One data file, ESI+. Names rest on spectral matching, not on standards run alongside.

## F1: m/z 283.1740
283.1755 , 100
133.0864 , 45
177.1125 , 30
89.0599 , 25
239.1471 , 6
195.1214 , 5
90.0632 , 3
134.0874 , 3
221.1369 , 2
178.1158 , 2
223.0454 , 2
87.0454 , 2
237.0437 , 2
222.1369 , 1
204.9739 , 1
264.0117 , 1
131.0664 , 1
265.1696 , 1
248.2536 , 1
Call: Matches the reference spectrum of Hexaethylene glycol. Formula C12H26O7, ion [M+H]+, structure OCCOCCOCCOCCOCCOCCO. Belongs to Organic oxygen compounds > Organooxygen compounds. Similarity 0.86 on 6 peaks. Observed at 2.2 min.
Annotated peaks: 283.1755: C12H27O7+ precursor; 239.1471: C10H23O6+; 195.1214: C8H19O5+; 177.1125: C8H17O4+; 133.0864: C6H13O3+; 89.0599: C4H9O2+; 87.0454: C4H7O2+

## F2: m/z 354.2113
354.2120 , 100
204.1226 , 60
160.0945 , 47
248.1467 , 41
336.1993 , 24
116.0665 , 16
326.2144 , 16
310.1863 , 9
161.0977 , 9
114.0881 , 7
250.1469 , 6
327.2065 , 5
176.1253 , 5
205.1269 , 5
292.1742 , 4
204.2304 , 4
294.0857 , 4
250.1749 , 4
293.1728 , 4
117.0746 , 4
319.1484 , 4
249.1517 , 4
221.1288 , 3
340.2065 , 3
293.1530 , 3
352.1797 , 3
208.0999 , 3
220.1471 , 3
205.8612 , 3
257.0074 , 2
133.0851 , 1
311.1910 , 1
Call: Likely formula C15H31NO8 ([M+H]+, ion C15H32NO8+). Observed at 2.2 min.
Annotated peaks: 354.2120: C15H32NO8+ precursor; 336.1993: C15H30NO7+; 326.2144: C14H32NO7+; 310.1863: C13H28NO7+; 292.1742: C13H26NO6+; 248.1467: C11H22NO5+; 204.1226: C9H18NO4+

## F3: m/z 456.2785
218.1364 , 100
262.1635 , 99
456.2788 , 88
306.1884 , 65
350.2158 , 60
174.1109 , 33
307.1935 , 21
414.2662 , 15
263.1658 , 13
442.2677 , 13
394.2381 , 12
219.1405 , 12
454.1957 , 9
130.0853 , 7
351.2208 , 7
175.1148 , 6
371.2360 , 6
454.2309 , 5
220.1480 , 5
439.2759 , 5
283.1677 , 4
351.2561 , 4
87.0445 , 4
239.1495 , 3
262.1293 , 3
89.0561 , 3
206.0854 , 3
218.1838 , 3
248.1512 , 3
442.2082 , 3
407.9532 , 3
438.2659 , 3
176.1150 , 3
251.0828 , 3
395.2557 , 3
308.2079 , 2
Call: Ion formula C20H42NO10+; adduct and structure open. This ion alone may not settle the call. Observed at 2.6 min.
Annotated peaks: 456.2788: C20H42NO10+ precursor; 442.2677: C19H40NO10+; 414.2662: C18H40NO9+; 350.2158: C16H32NO7+; 306.1884: C14H28NO6+; 262.1635: C12H24NO5+; 218.1364: C10H20NO4+; 174.1109: C8H16NO3+; 130.0853: C6H12NO2+

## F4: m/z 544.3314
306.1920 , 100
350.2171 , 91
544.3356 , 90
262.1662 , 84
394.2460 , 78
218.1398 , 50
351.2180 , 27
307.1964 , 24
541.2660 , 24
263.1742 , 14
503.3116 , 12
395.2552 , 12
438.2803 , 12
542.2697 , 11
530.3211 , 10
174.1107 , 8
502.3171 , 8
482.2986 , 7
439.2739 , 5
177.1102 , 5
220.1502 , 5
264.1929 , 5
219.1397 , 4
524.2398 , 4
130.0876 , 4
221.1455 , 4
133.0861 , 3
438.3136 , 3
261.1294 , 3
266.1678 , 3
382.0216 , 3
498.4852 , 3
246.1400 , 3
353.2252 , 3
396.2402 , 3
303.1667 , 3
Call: Ion formula C24H50NO12+; adduct and structure open. This ion alone may not settle the call. Observed at 2.8 min.
Annotated peaks: 544.3356: C24H50NO12+ precursor; 530.3211: C23H48NO12+; 502.3171: C22H48NO11+; 482.2986: C22H44NO10+; 394.2460: C18H36NO8+; 350.2171: C16H32NO7+; 306.1920: C14H28NO6+; 262.1662: C12H24NO5+; 218.1398: C10H20NO4+; 177.1102: C8H17O4+; 174.1107: C8H16NO3+

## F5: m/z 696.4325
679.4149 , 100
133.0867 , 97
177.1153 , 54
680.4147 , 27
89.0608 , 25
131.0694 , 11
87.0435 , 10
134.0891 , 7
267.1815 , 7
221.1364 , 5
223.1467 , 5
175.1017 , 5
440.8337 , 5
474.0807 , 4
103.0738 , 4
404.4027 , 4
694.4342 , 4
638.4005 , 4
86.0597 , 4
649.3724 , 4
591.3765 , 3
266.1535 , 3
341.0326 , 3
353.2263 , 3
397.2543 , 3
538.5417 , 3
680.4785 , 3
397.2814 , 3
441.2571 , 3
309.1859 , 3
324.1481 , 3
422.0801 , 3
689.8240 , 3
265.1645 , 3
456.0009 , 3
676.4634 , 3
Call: Ion formula C30H66NO16+; adduct and structure open. Class: Organooxygen compounds. Observed at 3.1 min.
Annotated peaks: 679.4149: C30H63O16+; 267.1815: C12H27O6+; 223.1467: C17H19+; 221.1364: C10H21O5+; 133.0867: C6H13O3+; 131.0694: C6H11O3+; 103.0738: C5H11O2+; 89.0608: C4H9O2+; 87.0435: C4H7O2+

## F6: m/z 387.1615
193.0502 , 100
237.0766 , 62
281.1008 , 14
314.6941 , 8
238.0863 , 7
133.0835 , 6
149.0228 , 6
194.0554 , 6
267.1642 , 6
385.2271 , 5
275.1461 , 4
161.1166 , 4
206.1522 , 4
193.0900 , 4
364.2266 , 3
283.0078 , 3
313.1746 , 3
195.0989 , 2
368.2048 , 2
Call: Likely formula C18H26O9 ([M+H]+, ion C18H27O9+). Class: Benzene and substituted derivatives. Observed at 3.3 min.
Candidates for C18H26O9 [M+H]+, with the chance of each: O=C(OCCOCCO)c1ccccc1C(=O)OCCOCCOCCO (0.33); O=C(OCCOCCO)c1ccc(C(=O)OCCOCCOCCO)cc1 (in silico) (0.09); something else (0.58)
Annotated peaks: 281.1008: C14H17O6+; 275.1461: C13H23O6+; 237.0766: C12H13O5+; 193.0502: C10H9O4+; 161.1166: C8H17O3+; 149.0228: C8H5O3+

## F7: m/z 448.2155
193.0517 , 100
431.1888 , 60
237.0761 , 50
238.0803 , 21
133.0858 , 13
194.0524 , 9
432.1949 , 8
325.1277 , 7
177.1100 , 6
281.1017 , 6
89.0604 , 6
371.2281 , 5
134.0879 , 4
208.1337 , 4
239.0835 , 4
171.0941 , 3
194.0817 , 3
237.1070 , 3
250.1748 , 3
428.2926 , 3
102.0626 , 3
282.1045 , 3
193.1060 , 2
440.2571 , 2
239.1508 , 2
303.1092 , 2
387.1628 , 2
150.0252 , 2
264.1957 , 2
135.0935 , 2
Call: Ion formula C20H34NO10+; adduct and structure open. Class: Benzene and substituted derivatives. Observed at 3.4 min.
Annotated peaks: 431.1888: C20H31O10+; 237.0761: C12H13O5+; 208.1337: C12H18NO2+; 177.1100: C8H17O4+; 133.0858: C6H13O3+; 89.0604: C4H9O2+

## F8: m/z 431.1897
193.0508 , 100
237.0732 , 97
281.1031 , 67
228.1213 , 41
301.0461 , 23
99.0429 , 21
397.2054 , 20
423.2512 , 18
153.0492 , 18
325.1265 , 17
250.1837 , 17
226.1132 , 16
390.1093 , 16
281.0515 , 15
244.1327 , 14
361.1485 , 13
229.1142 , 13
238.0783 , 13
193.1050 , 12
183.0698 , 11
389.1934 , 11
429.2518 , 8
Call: Ion formula C20H31O10+; adduct and structure open. This ion alone may not settle the call. Observed at 3.4 min.
Annotated peaks: 361.1485: C16H25O9+; 325.1265: C16H21O7+; 281.1031: C14H17O6+; 281.0515: C9H13O10+; 237.0732: C12H13O5+; 193.1050: C8H17O5+; 193.0508: C10H9O4+; 99.0429: C5H7O2+

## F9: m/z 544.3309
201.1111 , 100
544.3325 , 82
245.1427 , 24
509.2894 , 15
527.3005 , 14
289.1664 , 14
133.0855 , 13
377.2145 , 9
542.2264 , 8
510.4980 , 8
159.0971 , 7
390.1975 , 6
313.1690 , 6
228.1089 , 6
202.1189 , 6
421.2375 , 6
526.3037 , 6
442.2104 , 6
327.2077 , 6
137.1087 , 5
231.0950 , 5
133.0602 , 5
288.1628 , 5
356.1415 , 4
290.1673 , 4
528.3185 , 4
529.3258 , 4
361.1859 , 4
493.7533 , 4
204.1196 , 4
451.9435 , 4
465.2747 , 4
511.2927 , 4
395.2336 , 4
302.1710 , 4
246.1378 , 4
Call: The ion is best explained as C24H47N7O5P+. Observed at 3.6 min.
Annotated peaks: 544.3325: C24H47N7O5P+ precursor; 465.2747: C22H38N6O3P+; 421.2375: C21H34N4O3P+; 390.1975: C14H29N7O4P+; 361.1859: C16H30N2O5P+; 313.1690: C15H26N2O3P+

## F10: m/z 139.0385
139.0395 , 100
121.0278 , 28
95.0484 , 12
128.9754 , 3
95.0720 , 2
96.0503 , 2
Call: Ion formula C7H7O3+; adduct and structure open. Class: Benzene and substituted derivatives. Observed at 4.2 min.
Annotated peaks: 139.0395: C7H7O3+ precursor; 121.0278: C7H5O2+; 95.0484: C6H7O+

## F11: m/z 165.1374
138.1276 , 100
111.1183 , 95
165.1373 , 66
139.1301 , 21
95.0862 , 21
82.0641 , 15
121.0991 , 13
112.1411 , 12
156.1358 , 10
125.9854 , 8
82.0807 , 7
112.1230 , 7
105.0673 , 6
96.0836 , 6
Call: Likely formula C10H16N2 ([M+H]+, ion C10H17N2+). Observed at 4.3 min.
Candidates for C10H16N2 [M+H]+, with the chance of each: 2,5-diisocyano-2,5-dimethylhexane, [C-]#[N+]C(C)(C)CCC(C)(C)[N+]#[C-] (0.30); 1,8-diisocyanooctane, [C-]#[N+]CCCCCCCC[N+]#[C-] (0.15); 2,2,5,5-tetramethylhexanedinitrile, CC(C)(C#N)CCC(C)(C)C#N (0.11); 2,5-diisocyano-2,4-dimethylhexane, [C-]#[N+]C(C)C(C)CC(C)(C)[N+]#[C-] (0.05); something else (0.39)
Annotated peaks: 165.1373: C10H17N2+ precursor; 138.1276: C9H16N+; 121.0991: C9H13+; 111.1183: C8H15+; 95.0862: C7H11+; 82.0641: C5H8N+

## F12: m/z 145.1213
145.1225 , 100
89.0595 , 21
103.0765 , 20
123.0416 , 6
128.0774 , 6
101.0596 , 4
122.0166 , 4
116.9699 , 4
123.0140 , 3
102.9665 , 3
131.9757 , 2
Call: Likely formula C8H16O2 ([M+H]+, ion C8H17O2+). Observed at 4.7 min.
Candidates for C8H16O2 [M+H]+, with the chance of each: octanoate, CCCCCCCC(=O)O (0.44); Methyl heptanoate, CCCCCCC(=O)OC (0.21); 6-Methylheptanoic acid, CC(C)CCCCC(=O)O (0.05); 2-Methylheptanoic acid, CCCCCC(C)C(=O)O (0.05); Valproic acid, CCCC(CCC)C(=O)O (0.03); something else (0.22)
Annotated peaks: 145.1225: C8H17O2+ precursor; 103.0765: C5H11O2+; 101.0596: C5H9O2+

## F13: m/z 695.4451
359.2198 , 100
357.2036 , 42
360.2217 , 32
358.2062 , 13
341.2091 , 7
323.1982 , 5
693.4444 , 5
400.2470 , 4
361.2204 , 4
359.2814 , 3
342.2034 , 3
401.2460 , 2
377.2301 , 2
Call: Ion formula C40H64NaO8+; adduct and structure open. Observed at 4.8 min.

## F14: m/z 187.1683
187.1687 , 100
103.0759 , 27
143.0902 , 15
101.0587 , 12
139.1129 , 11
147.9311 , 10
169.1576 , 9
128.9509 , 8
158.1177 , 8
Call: Likely formula C11H22O2 ([M+H]+, ion C11H23O2+). Observed at 5.9 min.
Candidates for C11H22O2 [M+H]+, with the chance of each: hexyl 2-methylbutanoate, CCCCCCOC(=O)C(C)CC (0.44); Nonyl acetate, CCCCCCCCCOC(C)=O (0.13); Methyl decanoate, CCCCCCCCCC(=O)OC (0.05); Hexyl isovalerate, CCCCCCOC(=O)CC(C)C (0.05); something else (0.33)
Annotated peaks: 187.1687: C11H23O2+ precursor; 169.1576: C11H21O+; 139.1129: C9H15O+; 103.0759: C5H11O2+; 101.0587: C5H9O2+

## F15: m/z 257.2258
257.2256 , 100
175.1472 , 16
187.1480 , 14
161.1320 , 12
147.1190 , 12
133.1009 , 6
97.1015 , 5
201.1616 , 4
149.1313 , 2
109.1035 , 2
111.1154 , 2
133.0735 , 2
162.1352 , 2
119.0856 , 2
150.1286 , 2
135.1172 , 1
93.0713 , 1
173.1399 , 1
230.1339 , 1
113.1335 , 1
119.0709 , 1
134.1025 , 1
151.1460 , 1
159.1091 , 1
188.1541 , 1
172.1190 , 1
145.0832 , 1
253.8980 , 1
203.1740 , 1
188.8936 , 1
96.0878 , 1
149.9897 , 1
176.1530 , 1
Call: Ion formula C19H29+; adduct and structure open. Observed at 7.0 min.
Annotated peaks: 257.2256: C19H29+ precursor; 201.1616: C15H21+; 187.1480: C14H19+; 175.1472: C13H19+; 161.1320: C12H17+; 149.1313: C11H17+; 135.1172: C10H15+; 133.1009: C10H13+; 119.0856: C9H11+; 113.1335: C8H17+; 111.1154: C8H15+; 97.1015: C7H13+; 93.0713: C7H9+

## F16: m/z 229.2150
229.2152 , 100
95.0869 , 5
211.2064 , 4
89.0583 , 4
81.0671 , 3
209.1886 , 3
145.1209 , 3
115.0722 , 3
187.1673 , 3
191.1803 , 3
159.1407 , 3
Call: Ion formula probably C14H29O2+. Observed at 7.0 min.
Annotated peaks: 229.2152: C14H29O2+ precursor; 211.2064: C14H27O+; 187.1673: C11H23O2+; 145.1209: C8H17O2+; 95.0869: C7H11+

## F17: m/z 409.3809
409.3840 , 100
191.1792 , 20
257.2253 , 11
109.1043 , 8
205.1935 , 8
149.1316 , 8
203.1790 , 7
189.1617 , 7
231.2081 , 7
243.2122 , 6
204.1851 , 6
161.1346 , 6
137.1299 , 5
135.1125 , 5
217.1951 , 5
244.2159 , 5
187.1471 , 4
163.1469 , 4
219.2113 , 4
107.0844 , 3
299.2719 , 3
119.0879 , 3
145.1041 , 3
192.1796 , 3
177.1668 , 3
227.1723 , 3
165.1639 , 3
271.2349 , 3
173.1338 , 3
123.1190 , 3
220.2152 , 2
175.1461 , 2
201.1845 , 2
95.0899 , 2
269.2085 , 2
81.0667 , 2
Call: Ion formula C30H49+; adduct and structure open. Observed at 7.9 min.
Candidates, with the chance of each: beta-amyrin, CC1(C)CCC2(C)CCC3(C)C(=CCC4C5(C)CCC(O)C(C)(C)C5CCC43C)C2C1 as [M+H-H2O]+ (0.07); Dammarenediol II, CC(C)=CCCC(C)(O)C1CCC2(C)C1CCC1C3(C)CCC(O)C(C)(C)C3CCC12C as [M+H-2H2O]+ (0.06); something else (0.87)
Annotated peaks: 409.3840: C30H49+ precursor; 299.2719: C22H35+; 257.2253: C19H29+; 243.2122: C18H27+; 231.2081: C17H27+; 219.2113: C16H27+; 217.1951: C16H25+; 205.1935: C15H25+; 203.1790: C15H23+; 191.1792: C14H23+; 189.1617: C14H21+; 187.1471: C14H19+; 175.1461: C13H19+; 173.1338: C13H17+; 165.1639: C12H21+; 163.1469: C12H19+; 149.1316: C11H17+; 107.0844: C8H11+

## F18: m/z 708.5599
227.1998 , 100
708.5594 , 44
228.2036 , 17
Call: Likely formula C38H74O10 ([M+NH4]+, ion C38H78NO10+). Class: Glycerolipids. Observed at 9.1 min.
Candidates for C38H74O10 [M+NH4]+, with the chance of each: CCCCCCCCCCCC(=O)OCCOCCOCCOCCOCCOCCOCCOC(=O)CCCCCCCCCCC (0.48); something else (0.52)
Annotated peaks: 708.5594: C38H78NO10+ precursor; 227.1998: C14H27O2+

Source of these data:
MS platform: maXis
Study design: Skin swab extracts from human subjects, including lesions, were analysed by LC-MS/MS for untargeted metabolomics. Swabs were arranged on two plates, with blanks, pooled QCs, saline and lotion controls.
Sample metadata: run type: blank
Title: skin swabs
